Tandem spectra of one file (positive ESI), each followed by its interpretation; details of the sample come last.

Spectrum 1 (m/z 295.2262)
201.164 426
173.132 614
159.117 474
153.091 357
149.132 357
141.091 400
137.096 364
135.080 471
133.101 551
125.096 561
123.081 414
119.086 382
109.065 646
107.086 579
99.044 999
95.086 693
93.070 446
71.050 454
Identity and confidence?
Likely formula C18H30O3 ([M+H]+, ion C18H31O3+). (p = 0.93). Retention time: 3.1 min.
Peaks:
  71.050 = C4H7O+
  93.070 = C7H9+
  95.086 = C7H11+
  99.044 = C5H7O2+
  107.086 = C8H11+
  109.065 = C7H9O+
  119.086 = C9H11+
  123.081 = C8H11O+
  125.096 = C8H13O+
  133.101 = C10H13+
  135.080 = C9H11O+
  137.096 = C9H13O+
  141.091 = C8H13O2+
  149.132 = C11H17+
  153.091 = C9H13O2+
  159.117 = C12H15+
  201.164 = C15H21+ (loss of C3H10O3)

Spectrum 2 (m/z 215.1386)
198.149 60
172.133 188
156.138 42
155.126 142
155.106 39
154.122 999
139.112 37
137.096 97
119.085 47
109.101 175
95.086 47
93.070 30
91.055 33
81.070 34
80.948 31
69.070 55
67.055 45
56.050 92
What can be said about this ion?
Likely formula C10H18N2O3 ([M+H]+, ion C10H19N2O3+). (p = 0.93). Retention time: 3.1 min.
Peaks:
  56.050 = C3H6N+
  67.055 = C5H7+
  69.070 = C5H9+
  95.086 = C7H11+
  109.101 = C8H13+
  119.085 = C9H11+ (loss of CH8N2O3)
  137.096 = C9H13O+ (loss of CH6N2O2)
  154.122 = C9H16NO+ (loss of CH3NO2)
  156.138 = C9H18NO+ (loss of CHNO2)
  172.133 = C9H18NO2+ (loss of HNCO)

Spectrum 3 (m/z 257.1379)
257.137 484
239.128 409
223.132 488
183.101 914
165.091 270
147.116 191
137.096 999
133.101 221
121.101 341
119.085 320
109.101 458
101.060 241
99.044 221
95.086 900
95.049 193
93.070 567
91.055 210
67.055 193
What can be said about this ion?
Likely formula C13H20O5 ([M+H]+, ion C13H21O5+). (p = 0.74). Retention time: 3.1 min.
Peaks:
  67.055 = C5H7+
  91.055 = C7H7+
  93.070 = C7H9+
  95.049 = C6H7O+
  95.086 = C7H11+
  99.044 = C5H7O2+
  101.060 = C5H9O2+
  109.101 = C8H13+
  119.085 = C9H11+
  121.101 = C9H13+
  133.101 = C10H13+
  137.096 = C9H13O+
  147.116 = C11H15+
  165.091 = C10H13O2+ (loss of C3H8O3)
  183.101 = C10H15O3+ (loss of C3H6O2)
  239.128 = C13H19O4+ (loss of H2O)
  257.137 = C13H21O5+ (precursor)

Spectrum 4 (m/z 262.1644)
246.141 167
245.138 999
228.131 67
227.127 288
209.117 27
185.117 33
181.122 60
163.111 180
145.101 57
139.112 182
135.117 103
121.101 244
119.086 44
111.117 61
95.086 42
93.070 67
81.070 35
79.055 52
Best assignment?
Ion formula C12H24NO5+; adduct and structure open. (p = 1.00). Retention time: 3.1 min.
Peaks:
  79.055 = C6H7+
  93.070 = C7H9+
  95.086 = C7H11+
  111.117 = C8H15+
  119.086 = C9H11+
  121.101 = C9H13+
  135.117 = C10H15+
  139.112 = C9H15O+
  145.101 = C11H13+
  163.111 = C11H15O+ (loss of CH9NO4)
  181.122 = C11H17O2+ (loss of CH7NO3)
  227.127 = C12H19O4+ (loss of H2O + NH3)
  245.138 = C12H21O5+ (loss of NH3)

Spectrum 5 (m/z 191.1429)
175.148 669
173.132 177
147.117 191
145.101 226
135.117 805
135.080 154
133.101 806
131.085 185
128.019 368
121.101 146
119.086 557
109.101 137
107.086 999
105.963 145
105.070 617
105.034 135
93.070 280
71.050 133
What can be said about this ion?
Ion formula C13H19O+; adduct and structure open. (p = 1.00). Retention time: 3.2 min.
Peaks:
  71.050 = C4H7O+
  93.070 = C7H9+ (loss of C6H10O)
  105.034 = C7H5O+ (loss of C6H14)
  105.070 = C8H9+ (loss of C5H10O)
  107.086 = C8H11+ (loss of C5H8O)
  109.101 = C8H13+ (loss of C5H6O)
  119.086 = C9H11+ (loss of C4H8O)
  121.101 = C9H13+ (loss of C4H6O)
  131.085 = C10H11+ (loss of C3H8O)
  133.101 = C10H13+ (loss of C3H6O)
  135.080 = C9H11O+ (loss of C4H8)
  135.117 = C10H15+ (loss of C3H4O)
  145.101 = C11H13+ (loss of C2H6O)
  147.117 = C11H15+ (loss of C2H4O)
  173.132 = C13H17+ (loss of H2O)

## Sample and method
Species: Homo sapiens
Instrument: Q Exactive
Study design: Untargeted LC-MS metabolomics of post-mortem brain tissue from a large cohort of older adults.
Material: brain tissue
Dataset: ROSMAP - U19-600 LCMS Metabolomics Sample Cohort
